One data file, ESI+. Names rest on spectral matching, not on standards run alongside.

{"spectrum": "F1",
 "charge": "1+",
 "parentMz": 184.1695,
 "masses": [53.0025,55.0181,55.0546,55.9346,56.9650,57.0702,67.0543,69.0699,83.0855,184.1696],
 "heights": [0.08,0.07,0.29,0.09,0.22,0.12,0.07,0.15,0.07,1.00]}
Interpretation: The ion is C11H22NO+. Eluted at 386 s.
Fragment ions: m/z 184.1696 C11H22NO+ precursor; m/z 83.0855 C6H11+; m/z 69.0699 C5H9+; m/z 67.0543 C5H7+; m/z 57.0702 C4H9+; m/z 55.0546 C4H7+; m/z 55.0181 C3H3O+; m/z 53.0025 C3HO+

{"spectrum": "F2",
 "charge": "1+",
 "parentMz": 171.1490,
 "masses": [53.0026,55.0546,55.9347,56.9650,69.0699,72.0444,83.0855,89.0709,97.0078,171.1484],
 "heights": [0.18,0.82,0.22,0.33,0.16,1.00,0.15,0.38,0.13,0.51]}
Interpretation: C9H19N2O+; most likely C9H18N2O as [M+H]+. No structure assigned. Eluted at 441 s.
Chance of each structure for C9H18N2O [M+H]+: 3-Cyclohexyl-1,1-dimethylurea, CN(C)C(=O)NC1CCCCC1 31%; N,N,4,4,6-pentamethyl-5,6-dihydro-1,3-oxazin-2-amine, CC1CC(C)(C)N=C(N(C)C)O1 3%; not listed 66%
Fragment ions: m/z 171.1484 C9H19N2O+ precursor; m/z 89.0709 C3H9N2O+ (C6H10 lost); m/z 83.0855 C6H11+ (C3H8N2O lost); m/z 72.0444 C3H6NO+ (C6H13N lost); m/z 69.0699 C5H9+; m/z 55.0546 C4H7+; m/z 53.0026 C3HO+

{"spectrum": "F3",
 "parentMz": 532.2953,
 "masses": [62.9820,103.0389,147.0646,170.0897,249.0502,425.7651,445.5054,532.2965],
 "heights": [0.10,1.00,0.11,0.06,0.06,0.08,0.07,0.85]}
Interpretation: Not annotated. Eluted at 344 s.

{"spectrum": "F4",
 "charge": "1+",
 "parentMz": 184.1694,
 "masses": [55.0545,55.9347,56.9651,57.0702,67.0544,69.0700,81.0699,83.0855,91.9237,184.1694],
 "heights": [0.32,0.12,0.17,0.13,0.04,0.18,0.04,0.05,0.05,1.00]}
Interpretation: The ion is C11H22NO+. Eluted at 339 s.
Fragment ions: m/z 184.1694 C11H22NO+ precursor; m/z 83.0855 C6H11+; m/z 81.0699 C6H9+; m/z 69.0700 C5H9+; m/z 67.0544 C5H7+; m/z 57.0702 C4H9+; m/z 55.0545 C4H7+

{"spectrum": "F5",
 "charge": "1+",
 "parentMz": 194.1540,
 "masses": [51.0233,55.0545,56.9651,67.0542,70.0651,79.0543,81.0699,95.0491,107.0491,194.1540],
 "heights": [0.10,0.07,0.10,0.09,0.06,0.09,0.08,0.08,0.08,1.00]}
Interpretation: The ion is C12H20NO+. Eluted at 375 s.
Chance of each structure for C12H19NO [M+H]+: 1-azatricyclo[7.3.1.05,13]tridecan-2-one, O=C1CCC2CCCC3CCCN1C32 19%; not listed 81%
Fragment ions: m/z 194.1540 C12H20NO+ precursor; m/z 107.0491 C7H7O+ (C5H13N lost); m/z 95.0491 C6H7O+ (C6H13N lost); m/z 81.0699 C6H9+; m/z 79.0543 C6H7+; m/z 70.0651 C4H8N+; m/z 67.0542 C5H7+; m/z 55.0545 C4H7+; m/z 51.0233 C4H3+

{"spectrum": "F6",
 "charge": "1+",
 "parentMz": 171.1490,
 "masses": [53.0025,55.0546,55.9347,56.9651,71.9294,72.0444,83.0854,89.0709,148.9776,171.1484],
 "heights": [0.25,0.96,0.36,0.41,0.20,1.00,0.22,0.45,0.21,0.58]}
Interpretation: C9H19N2O+; most likely C9H18N2O as [M+H]+. No structure assigned. Eluted at 349 s.
Chance of each structure for C9H18N2O [M+H]+: 3-Cyclohexyl-1,1-dimethylurea, CN(C)C(=O)NC1CCCCC1 30%; N,N,4,4,6-pentamethyl-5,6-dihydro-1,3-oxazin-2-amine, CC1CC(C)(C)N=C(N(C)C)O1 3%; not listed 67%
Fragment ions: m/z 171.1484 C9H19N2O+ precursor; m/z 89.0709 C3H9N2O+ (C6H10 lost); m/z 83.0854 C6H11+ (C3H8N2O lost); m/z 72.0444 C3H6NO+ (C6H13N lost); m/z 55.0546 C4H7+; m/z 53.0025 C3HO+

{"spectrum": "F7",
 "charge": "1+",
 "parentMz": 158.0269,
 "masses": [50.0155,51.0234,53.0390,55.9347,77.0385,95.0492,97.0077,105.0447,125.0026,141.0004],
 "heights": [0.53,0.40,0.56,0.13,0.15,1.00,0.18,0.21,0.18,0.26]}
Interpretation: Level 3: C6H7NO2S | [M+H]+ | Benzenesulfonamide or isomer | NS(=O)(=O)c1ccccc1. Eluted at 384 s.
Fragment ions: m/z 95.0492 C6H7O+ (HNOS lost); m/z 77.0385 C6H5+ (H3NO2S lost); m/z 53.0390 C4H5+; m/z 51.0234 C4H3+; m/z 50.0155 C4H2+•

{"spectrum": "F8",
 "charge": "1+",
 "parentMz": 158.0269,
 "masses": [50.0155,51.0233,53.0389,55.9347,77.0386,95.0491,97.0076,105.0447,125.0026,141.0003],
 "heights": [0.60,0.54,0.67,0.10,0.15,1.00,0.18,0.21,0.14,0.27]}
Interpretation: Formula C6H7NO2S, ion [M+H]+. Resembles Benzenesulfonamide (NS(=O)(=O)c1ccccc1) but not peak for peak; possibly an isomer. Eluted at 429 s.
Fragment ions: m/z 95.0491 C6H7O+ (HNOS lost); m/z 77.0386 C6H5+ (H3NO2S lost); m/z 53.0389 C4H5+; m/z 51.0233 C4H3+; m/z 50.0155 C4H2+•

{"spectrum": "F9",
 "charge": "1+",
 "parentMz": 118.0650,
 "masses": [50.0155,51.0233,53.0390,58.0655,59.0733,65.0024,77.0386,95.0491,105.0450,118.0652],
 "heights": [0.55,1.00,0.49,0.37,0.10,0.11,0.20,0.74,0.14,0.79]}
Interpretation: The ion is C8H8N+. Eluted at 436 s.
Fragment ions: m/z 118.0652 C8H8N+ precursor; m/z 77.0386 C6H5+ (C2H3N lost); m/z 53.0390 C4H5+ (C4H3N lost); m/z 51.0233 C4H3+ (C4H5N lost); m/z 50.0155 C4H2+•

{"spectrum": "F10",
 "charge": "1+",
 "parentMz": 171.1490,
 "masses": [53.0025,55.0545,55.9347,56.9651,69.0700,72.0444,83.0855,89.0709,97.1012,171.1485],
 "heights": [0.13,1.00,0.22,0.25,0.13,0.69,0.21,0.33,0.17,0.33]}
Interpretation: C9H19N2O+; most likely C9H18N2O as [M+H]+. No structure assigned. Eluted at 418 s.
Chance of each structure for C9H18N2O [M+H]+: 3-Cyclohexyl-1,1-dimethylurea, CN(C)C(=O)NC1CCCCC1 30%; N,N,4,4,6-pentamethyl-5,6-dihydro-1,3-oxazin-2-amine, CC1CC(C)(C)N=C(N(C)C)O1 3%; not listed 67%
Fragment ions: m/z 171.1485 C9H19N2O+ precursor; m/z 97.1012 C7H13+ (C2H6N2O lost); m/z 89.0709 C3H9N2O+ (C6H10 lost); m/z 83.0855 C6H11+ (C3H8N2O lost); m/z 72.0444 C3H6NO+ (C6H13N lost); m/z 69.0700 C5H9+; m/z 55.0545 C4H7+; m/z 53.0025 C3HO+

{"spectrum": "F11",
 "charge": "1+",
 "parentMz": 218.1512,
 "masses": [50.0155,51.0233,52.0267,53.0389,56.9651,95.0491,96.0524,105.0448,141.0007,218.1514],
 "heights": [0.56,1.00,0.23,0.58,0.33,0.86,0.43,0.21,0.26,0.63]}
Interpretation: The ion is C12H21NNaO+. This ion alone may not settle the call. Eluted at 342 s.
Fragment ions: m/z 218.1514 C12H21NNaO+ precursor; m/z 95.0491 C6H7O+; m/z 53.0389 C4H5+; m/z 51.0233 C4H3+; m/z 50.0155 C4H2+•

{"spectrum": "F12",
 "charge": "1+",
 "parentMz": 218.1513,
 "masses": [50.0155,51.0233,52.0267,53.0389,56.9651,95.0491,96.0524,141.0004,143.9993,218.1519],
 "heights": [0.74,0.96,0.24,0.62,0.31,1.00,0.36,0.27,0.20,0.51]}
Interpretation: The ion is C12H21NNaO+. This ion alone may not settle the call. Eluted at 435 s.
Fragment ions: m/z 218.1519 C12H21NNaO+ precursor; m/z 95.0491 C6H7O+; m/z 53.0389 C4H5+; m/z 51.0233 C4H3+; m/z 50.0155 C4H2+•

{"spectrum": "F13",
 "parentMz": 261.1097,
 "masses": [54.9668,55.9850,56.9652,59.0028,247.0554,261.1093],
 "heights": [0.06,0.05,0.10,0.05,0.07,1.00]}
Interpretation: Unassigned. Eluted at 405 s.

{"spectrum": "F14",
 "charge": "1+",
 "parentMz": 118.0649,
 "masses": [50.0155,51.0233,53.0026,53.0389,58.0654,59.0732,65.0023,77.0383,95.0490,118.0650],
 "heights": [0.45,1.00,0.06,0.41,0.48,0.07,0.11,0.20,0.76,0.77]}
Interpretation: The ion is C8H8N+. Eluted at 414 s.
Fragment ions: m/z 118.0650 C8H8N+ precursor; m/z 77.0383 C6H5+ (C2H3N lost); m/z 53.0389 C4H5+ (C4H3N lost); m/z 51.0233 C4H3+ (C4H5N lost); m/z 50.0155 C4H2+•

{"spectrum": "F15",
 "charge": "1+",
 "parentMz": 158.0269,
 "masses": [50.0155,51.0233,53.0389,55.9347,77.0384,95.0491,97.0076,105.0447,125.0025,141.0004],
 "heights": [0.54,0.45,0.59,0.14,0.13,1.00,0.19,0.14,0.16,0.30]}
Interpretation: Tentative: Benzenesulfonamide (C6H7NO2S, [M+H]+), O=S(N)(=O)c1ccccc1, or a close isomer. Eluted at 338 s.
Fragment ions: m/z 95.0491 C6H7O+ (HNOS lost); m/z 77.0384 C6H5+ (H3NO2S lost); m/z 53.0389 C4H5+; m/z 51.0233 C4H3+; m/z 50.0155 C4H2+•

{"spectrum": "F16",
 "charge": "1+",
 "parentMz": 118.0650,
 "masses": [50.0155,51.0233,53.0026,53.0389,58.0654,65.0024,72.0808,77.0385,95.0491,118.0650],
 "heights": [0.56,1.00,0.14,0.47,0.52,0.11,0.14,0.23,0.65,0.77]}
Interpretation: The ion is C8H8N+. May be an in-source fragment. Eluted at 391 s.
Fragment ions: m/z 118.0650 C8H8N+ precursor; m/z 77.0385 C6H5+ (C2H3N lost); m/z 53.0389 C4H5+ (C4H3N lost); m/z 51.0233 C4H3+ (C4H5N lost); m/z 50.0155 C4H2+•

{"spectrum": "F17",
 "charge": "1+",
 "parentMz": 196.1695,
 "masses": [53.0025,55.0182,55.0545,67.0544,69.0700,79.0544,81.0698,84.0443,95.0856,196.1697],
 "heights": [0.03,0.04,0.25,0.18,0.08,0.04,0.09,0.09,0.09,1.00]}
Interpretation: C12H22NO+; most likely C12H21NO as [M+H]+. No structure assigned. Eluted at 442 s.
Chance of each structure for C12H21NO [M+H]+: 5-[(E)-oct-1-enyl]pyrrolidin-2-one, CCCCCCC=CC1CCC(=O)N1 16%; not listed 84%
Fragment ions: m/z 196.1697 C12H22NO+ precursor; m/z 95.0856 C7H11+; m/z 84.0443 C4H6NO+; m/z 81.0698 C6H9+; m/z 79.0544 C6H7+; m/z 69.0700 C5H9+; m/z 67.0544 C5H7+; m/z 55.0545 C4H7+; m/z 55.0182 C3H3O+; m/z 53.0025 C3HO+

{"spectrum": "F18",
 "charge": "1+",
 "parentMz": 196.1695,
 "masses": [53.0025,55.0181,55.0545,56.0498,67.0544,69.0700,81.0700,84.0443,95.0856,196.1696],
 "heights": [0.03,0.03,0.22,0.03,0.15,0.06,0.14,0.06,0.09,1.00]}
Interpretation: C12H22NO+; most likely C12H21NO as [M+H]+. No structure assigned. Eluted at 373 s.
Chance of each structure for C12H21NO [M+H]+: 5-[(E)-oct-1-enyl]pyrrolidin-2-one, CCCCCCC=CC1CCC(=O)N1 16%; not listed 84%
Fragment ions: m/z 196.1696 C12H22NO+ precursor; m/z 95.0856 C7H11+; m/z 84.0443 C4H6NO+; m/z 81.0700 C6H9+; m/z 69.0700 C5H9+; m/z 67.0544 C5H7+; m/z 56.0498 C3H6N+; m/z 55.0545 C4H7+; m/z 55.0181 C3H3O+; m/z 53.0025 C3HO+

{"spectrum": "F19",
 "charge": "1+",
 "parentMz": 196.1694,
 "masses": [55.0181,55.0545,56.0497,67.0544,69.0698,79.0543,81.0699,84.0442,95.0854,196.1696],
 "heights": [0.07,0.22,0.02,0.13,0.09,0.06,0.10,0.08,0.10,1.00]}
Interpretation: C12H22NO+; most likely C12H21NO as [M+H]+. No structure assigned. Eluted at 350 s.
Chance of each structure for C12H21NO [M+H]+: 5-[(E)-oct-1-enyl]pyrrolidin-2-one, CCCCCCC=CC1CCC(=O)N1 16%; not listed 84%
Fragment ions: m/z 196.1696 C12H22NO+ precursor; m/z 95.0854 C7H11+; m/z 84.0442 C4H6NO+; m/z 81.0699 C6H9+; m/z 79.0543 C6H7+; m/z 69.0698 C5H9+; m/z 67.0544 C5H7+; m/z 56.0497 C3H6N+; m/z 55.0545 C4H7+; m/z 55.0181 C3H3O+

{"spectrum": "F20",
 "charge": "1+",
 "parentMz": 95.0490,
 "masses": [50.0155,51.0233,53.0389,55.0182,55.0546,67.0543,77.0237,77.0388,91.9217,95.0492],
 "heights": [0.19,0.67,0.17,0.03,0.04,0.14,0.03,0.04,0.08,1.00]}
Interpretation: The ion is C6H7O+. Eluted at 345 s.
Fragment ions: m/z 95.0492 C6H7O+ precursor; m/z 77.0388 C6H5+ (H2O lost); m/z 67.0543 C5H7+ (CO lost); m/z 55.0182 C3H3O+ (C3H4 lost); m/z 53.0389 C4H5+ (C2H2O lost); m/z 51.0233 C4H3+ (C2H4O lost); m/z 50.0155 C4H2+•

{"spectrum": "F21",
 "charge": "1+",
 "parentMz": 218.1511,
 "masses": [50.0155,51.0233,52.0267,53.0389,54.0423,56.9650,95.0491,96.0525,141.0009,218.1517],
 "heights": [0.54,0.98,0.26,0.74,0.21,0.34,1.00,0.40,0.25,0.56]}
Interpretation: The ion is C12H21NNaO+. This ion alone may not settle the call. Eluted at 412 s.
Fragment ions: m/z 218.1517 C12H21NNaO+ precursor; m/z 95.0491 C6H7O+; m/z 53.0389 C4H5+; m/z 51.0233 C4H3+; m/z 50.0155 C4H2+•

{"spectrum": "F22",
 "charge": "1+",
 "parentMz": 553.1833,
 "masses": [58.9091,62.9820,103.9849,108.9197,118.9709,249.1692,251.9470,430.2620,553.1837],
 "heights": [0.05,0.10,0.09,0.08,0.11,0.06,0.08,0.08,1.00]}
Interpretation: Unassigned. Eluted at 344 s.

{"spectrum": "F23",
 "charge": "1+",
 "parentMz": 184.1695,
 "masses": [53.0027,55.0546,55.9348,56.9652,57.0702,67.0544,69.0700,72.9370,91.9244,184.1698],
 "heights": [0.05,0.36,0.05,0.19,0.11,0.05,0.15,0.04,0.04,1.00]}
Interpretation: The ion is C11H22NO+. Eluted at 363 s.
Fragment ions: m/z 184.1698 C11H22NO+ precursor; m/z 69.0700 C5H9+; m/z 67.0544 C5H7+; m/z 57.0702 C4H9+; m/z 55.0546 C4H7+; m/z 53.0027 C3HO+

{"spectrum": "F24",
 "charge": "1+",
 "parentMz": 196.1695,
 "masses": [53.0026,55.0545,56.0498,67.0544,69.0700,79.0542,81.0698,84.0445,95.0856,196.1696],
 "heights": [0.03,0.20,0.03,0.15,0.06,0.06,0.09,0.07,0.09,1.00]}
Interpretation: C12H22NO+; most likely C12H21NO as [M+H]+. No structure assigned. Eluted at 396 s.
Chance of each structure for C12H21NO [M+H]+: 5-[(E)-oct-1-enyl]pyrrolidin-2-one, CCCCCCC=CC1CCC(=O)N1 16%; not listed 84%
Fragment ions: m/z 196.1696 C12H22NO+ precursor; m/z 95.0856 C7H11+; m/z 84.0445 C4H6NO+; m/z 81.0698 C6H9+; m/z 79.0542 C6H7+; m/z 69.0700 C5H9+; m/z 67.0544 C5H7+; m/z 56.0498 C3H6N+; m/z 55.0545 C4H7+; m/z 53.0026 C3HO+

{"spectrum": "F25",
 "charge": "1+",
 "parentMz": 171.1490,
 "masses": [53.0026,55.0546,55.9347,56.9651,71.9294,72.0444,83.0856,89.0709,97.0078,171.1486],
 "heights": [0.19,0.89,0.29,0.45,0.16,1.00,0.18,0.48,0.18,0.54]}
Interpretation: C9H19N2O+; most likely C9H18N2O as [M+H]+. No structure assigned. Eluted at 395 s.
Chance of each structure for C9H18N2O [M+H]+: 3-Cyclohexyl-1,1-dimethylurea, CN(C)C(=O)NC1CCCCC1 31%; N,N,4,4,6-pentamethyl-5,6-dihydro-1,3-oxazin-2-amine, CC1CC(C)(C)N=C(N(C)C)O1 3%; not listed 66%
Fragment ions: m/z 171.1486 C9H19N2O+ precursor; m/z 89.0709 C3H9N2O+ (C6H10 lost); m/z 83.0856 C6H11+ (C3H8N2O lost); m/z 72.0444 C3H6NO+ (C6H13N lost); m/z 55.0546 C4H7+; m/z 53.0026 C3HO+

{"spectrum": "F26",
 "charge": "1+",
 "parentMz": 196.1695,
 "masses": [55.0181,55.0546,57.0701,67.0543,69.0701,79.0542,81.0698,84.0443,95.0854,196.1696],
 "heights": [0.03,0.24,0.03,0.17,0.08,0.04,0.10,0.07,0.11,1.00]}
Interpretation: C12H22NO+; most likely C12H21NO as [M+H]+. No structure assigned. Eluted at 420 s.
Chance of each structure for C12H21NO [M+H]+: 5-[(E)-oct-1-enyl]pyrrolidin-2-one, CCCCCCC=CC1CCC(=O)N1 16%; not listed 84%
Fragment ions: m/z 196.1696 C12H22NO+ precursor; m/z 95.0854 C7H11+; m/z 84.0443 C4H6NO+; m/z 81.0698 C6H9+; m/z 79.0542 C6H7+; m/z 69.0701 C5H9+; m/z 67.0543 C5H7+; m/z 57.0701 C4H9+; m/z 55.0546 C4H7+; m/z 55.0181 C3H3O+

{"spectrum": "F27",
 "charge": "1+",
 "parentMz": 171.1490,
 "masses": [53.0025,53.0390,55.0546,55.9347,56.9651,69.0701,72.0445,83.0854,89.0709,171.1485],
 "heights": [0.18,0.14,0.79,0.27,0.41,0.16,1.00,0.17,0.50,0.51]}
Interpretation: C9H19N2O+; most likely C9H18N2O as [M+H]+. No structure assigned. Eluted at 326 s.
Chance of each structure for C9H18N2O [M+H]+: 3-Cyclohexyl-1,1-dimethylurea, CN(C)C(=O)NC1CCCCC1 30%; N,N,4,4,6-pentamethyl-5,6-dihydro-1,3-oxazin-2-amine, CC1CC(C)(C)N=C(N(C)C)O1 3%; not listed 67%
Fragment ions: m/z 171.1485 C9H19N2O+ precursor; m/z 89.0709 C3H9N2O+ (C6H10 lost); m/z 83.0854 C6H11+ (C3H8N2O lost); m/z 72.0445 C3H6NO+ (C6H13N lost); m/z 69.0701 C5H9+; m/z 55.0546 C4H7+; m/z 53.0390 C4H5+; m/z 53.0025 C3HO+

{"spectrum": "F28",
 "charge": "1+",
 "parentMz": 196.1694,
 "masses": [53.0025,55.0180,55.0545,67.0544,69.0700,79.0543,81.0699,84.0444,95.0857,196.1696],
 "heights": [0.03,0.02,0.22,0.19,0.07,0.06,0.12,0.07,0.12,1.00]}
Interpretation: C12H22NO+; most likely C12H21NO as [M+H]+. No structure assigned. Eluted at 328 s.
Chance of each structure for C12H21NO [M+H]+: 5-[(E)-oct-1-enyl]pyrrolidin-2-one, CCCCCCC=CC1CCC(=O)N1 16%; not listed 84%
Fragment ions: m/z 196.1696 C12H22NO+ precursor; m/z 95.0857 C7H11+; m/z 84.0444 C4H6NO+; m/z 81.0699 C6H9+; m/z 79.0543 C6H7+; m/z 69.0700 C5H9+; m/z 67.0544 C5H7+; m/z 55.0545 C4H7+; m/z 55.0180 C3H3O+; m/z 53.0025 C3HO+

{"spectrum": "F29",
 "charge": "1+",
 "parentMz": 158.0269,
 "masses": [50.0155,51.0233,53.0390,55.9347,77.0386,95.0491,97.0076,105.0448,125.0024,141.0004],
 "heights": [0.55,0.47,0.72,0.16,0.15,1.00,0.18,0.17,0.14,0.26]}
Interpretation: Level 3: C6H7NO2S | [M+H]+ | Benzenesulfonamide or isomer | NS(=O)(=O)c1ccccc1. Eluted at 361 s.
Fragment ions: m/z 95.0491 C6H7O+ (HNOS lost); m/z 77.0386 C6H5+ (H3NO2S lost); m/z 53.0390 C4H5+; m/z 51.0233 C4H3+; m/z 50.0155 C4H2+•

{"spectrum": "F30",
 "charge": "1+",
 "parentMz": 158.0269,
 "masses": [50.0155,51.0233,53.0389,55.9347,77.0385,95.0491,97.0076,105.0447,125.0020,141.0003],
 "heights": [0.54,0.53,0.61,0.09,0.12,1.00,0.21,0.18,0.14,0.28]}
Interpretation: Formula C6H7NO2S, ion [M+H]+. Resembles Benzenesulfonamide (NS(=O)(=O)c1ccccc1) but not peak for peak; possibly an isomer. Eluted at 406 s.
Fragment ions: m/z 95.0491 C6H7O+ (HNOS lost); m/z 77.0385 C6H5+ (H3NO2S lost); m/z 53.0389 C4H5+; m/z 51.0233 C4H3+; m/z 50.0155 C4H2+•

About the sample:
Species: Homo sapiens
Mass spectrometer: Q Exactive
Material: plasma
Clinical group: first episode psychosis
Study: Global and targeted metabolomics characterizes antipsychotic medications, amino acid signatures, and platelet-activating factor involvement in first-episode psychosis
